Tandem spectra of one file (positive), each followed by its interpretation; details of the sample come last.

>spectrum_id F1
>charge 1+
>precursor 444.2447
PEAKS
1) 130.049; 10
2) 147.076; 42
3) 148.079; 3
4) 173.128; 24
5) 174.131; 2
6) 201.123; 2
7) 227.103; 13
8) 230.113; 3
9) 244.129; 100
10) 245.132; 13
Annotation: Ion C19H34N5O7+, likely [M+H]+ of C19H33N5O7; structure open. Retention time: 3.5 min.
Fragment ions: 244.129 C10H18N3O4+ | 227.103 C10H15N2O4+ | 173.128 C8H17N2O2+ | 147.076 C5H11N2O3+ | 130.049 C5H8NO3+
Chance of each structure for C19H33N5O7 [M+H]+: CCC(C)C(NC(=O)C(N)CO)C(=O)N1CCCC1C(=O)NC(CCC(N)=O)C(=O)O (in silico) 0.13 | CC(C)CC(NC(=O)C(N)CO)C(=O)N1CCCC1C(=O)NC(CCC(N)=O)C(=O)O (in silico) 0.06 | something else 0.81

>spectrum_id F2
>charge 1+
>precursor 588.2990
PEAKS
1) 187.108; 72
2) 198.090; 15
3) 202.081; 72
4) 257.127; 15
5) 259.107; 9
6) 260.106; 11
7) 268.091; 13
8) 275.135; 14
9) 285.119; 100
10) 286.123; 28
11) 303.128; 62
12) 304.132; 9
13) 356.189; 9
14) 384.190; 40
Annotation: Ion C24H42N7O10+, likely [M+H]+ of C24H41N7O10; structure open. Class: Carboxylic acids and derivatives. Retention time: 3.1 min.
Fragment ions: 384.190 C21H26N3O4+ | 303.128 C10H23O10+ | 285.119 C11H17N4O5+ | 275.135 C10H19N4O5+ | 268.091 C11H14N3O5+ | 260.106 C18H14NO+ | 259.107 C14H15N2O3+ | 257.127 C15H17N2O2+ | 202.081 C7H12N3O4+ | 198.090 C11H10N4+• | 187.108 C8H15N2O3+

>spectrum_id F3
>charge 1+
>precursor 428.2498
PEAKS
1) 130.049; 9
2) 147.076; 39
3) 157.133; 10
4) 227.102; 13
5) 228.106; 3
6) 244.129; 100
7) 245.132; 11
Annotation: Ion C19H34N5O6+, likely [M+H]+ of C19H33N5O6; structure open. Class: Polypeptides. Retention time: 3.5 min.
Fragment ions: 244.129 C10H18N3O4+ | 227.102 C10H15N2O4+ | 157.133 C8H17N2O+ | 147.076 C5H11N2O3+ | 130.049 C5H8NO3+
Chance of each structure for C19H33N5O6 [M+H]+: CCC(C)C(NC(=O)C(C)N)C(=O)N1CCCC1C(=O)NC(CCC(N)=O)C(=O)O (in silico) 0.13 | CC(C)CC(NC(=O)C(C)N)C(=O)N1CCCC1C(=O)NC(CCC(N)=O)C(=O)O (in silico) 0.08 | something else 0.79

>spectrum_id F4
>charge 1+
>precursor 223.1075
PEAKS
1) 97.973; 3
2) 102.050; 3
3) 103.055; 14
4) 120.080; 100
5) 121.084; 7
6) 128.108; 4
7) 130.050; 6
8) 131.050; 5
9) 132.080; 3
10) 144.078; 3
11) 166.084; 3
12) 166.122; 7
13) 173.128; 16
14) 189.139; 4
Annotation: Ion C11H15N2O3+, likely [M+H]+ of C11H14N2O3; structure open. Class: Carboxylic acids and derivatives. Retention time: 3.4 min.
Fragment ions: 130.050 C5H8NO3+ (C6H7N lost) | 120.080 C8H10N+
Chance of each structure for C11H14N2O3 [M+H]+: Glycyl-phenylalanine, NCC(=O)NC(Cc1ccccc1)C(=O)O 0.35 | 2-(methylcarbamoylamino)-3-phenylpropanoic acid, CNC(=O)NC(Cc1ccccc1)C(=O)O 0.04 | something else 0.61

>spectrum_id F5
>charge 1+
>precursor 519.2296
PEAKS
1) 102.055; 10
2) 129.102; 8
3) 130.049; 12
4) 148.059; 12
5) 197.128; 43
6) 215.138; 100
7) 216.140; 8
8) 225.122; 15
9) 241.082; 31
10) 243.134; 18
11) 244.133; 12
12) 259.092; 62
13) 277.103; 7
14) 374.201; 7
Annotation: Ion C21H35N4O11+, likely [M+H]+ of C21H34N4O11; structure open. Class: Polypeptides. Retention time: 3.5 min.
Fragment ions: 277.103 C10H17N2O7+ | 259.092 C10H15N2O6+ | 244.133 C15H18NO2+ | 243.134 C11H19N2O4+ | 241.082 C10H13N2O5+ | 225.122 C11H17N2O3+ | 215.138 C10H19N2O3+ | 197.128 C10H17N2O2+ | 148.059 C5H10NO4+ | 130.049 C5H8NO3+ | 129.102 C6H13N2O+ | 102.055 C4H8NO2+
Chance of each structure for C21H34N4O11 [M+H]+: CC(C)CC(NC(=O)C(N)CCC(=O)O)C(=O)NC(CCC(=O)O)C(=O)NC(CCC(=O)O)C(=O)O (in silico) 0.10 | CCC(C)C(NC(=O)C(N)CCC(=O)O)C(=O)NC(CCC(=O)O)C(=O)NC(CCC(=O)O)C(=O)O (in silico) 0.03 | something else 0.87

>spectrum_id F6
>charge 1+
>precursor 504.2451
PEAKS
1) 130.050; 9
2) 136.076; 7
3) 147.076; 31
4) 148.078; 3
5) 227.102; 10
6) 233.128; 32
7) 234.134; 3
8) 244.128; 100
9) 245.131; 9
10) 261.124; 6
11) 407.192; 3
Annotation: Ion formula C24H34N5O7+; adduct and structure open. Class: Polypeptides. Retention time: 3.3 min.
Fragment ions: 244.128 C10H18N3O4+ | 233.128 C13H17N2O2+ | 227.102 C10H15N2O4+ | 147.076 C5H11N2O3+ | 136.076 C8H10NO+ | 130.050 C5H8NO3+

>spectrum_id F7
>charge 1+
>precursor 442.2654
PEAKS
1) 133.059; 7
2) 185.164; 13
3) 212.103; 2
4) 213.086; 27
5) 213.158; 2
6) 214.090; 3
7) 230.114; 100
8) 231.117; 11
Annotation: Ion C20H36N5O6+, likely [M+H]+ of C20H35N5O6; structure open. Retention time: 3.3 min.
Fragment ions: 213.086 C9H13N2O4+ | 185.164 C10H21N2O+
Chance of each structure for C20H35N5O6 [M+H]+: CCC(C)C(N)C(=O)NC(C(=O)N1CCCC1C(=O)NC(CC(N)=O)C(=O)O)C(C)C (in silico) 0.10 | CC(C)CC(N)C(=O)NC(C(=O)N1CCCC1C(=O)NC(CC(N)=O)C(=O)O)C(C)C (in silico) 0.07 | something else 0.83

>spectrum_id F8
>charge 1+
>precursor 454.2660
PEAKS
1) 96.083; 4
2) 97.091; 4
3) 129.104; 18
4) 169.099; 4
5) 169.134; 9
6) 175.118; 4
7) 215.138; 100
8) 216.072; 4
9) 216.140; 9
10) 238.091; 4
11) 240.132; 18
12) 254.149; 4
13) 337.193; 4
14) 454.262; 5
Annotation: Ion C21H36N5O6+, likely [M+H]+ of C21H35N5O6; structure open. Class: Polypeptides. Retention time: 3.0 min.
Fragment ions: 454.262 C21H36N5O6+ precursor | 215.138 C10H19N2O3+ | 175.118 C6H15N4O2+
Chance of each structure for C21H35N5O6 [M+H]+: CC(C)C(NC(=O)C1CCCN1C(=O)C(CCCCN)NC(=O)C1CCC(=O)N1)C(=O)O (in silico) 0.22 | something else 0.78

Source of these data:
Source: Cutibacterium acnes
Acquired on: maXis
Time: day 11
Extract: methanol-water (4:1)
Treatment: monoculture
Strain: KPA171202
Material: culture supernatant
Medium: BHI broth, anaerobic
Data set: C.acnes and S.aureus BHI coculture
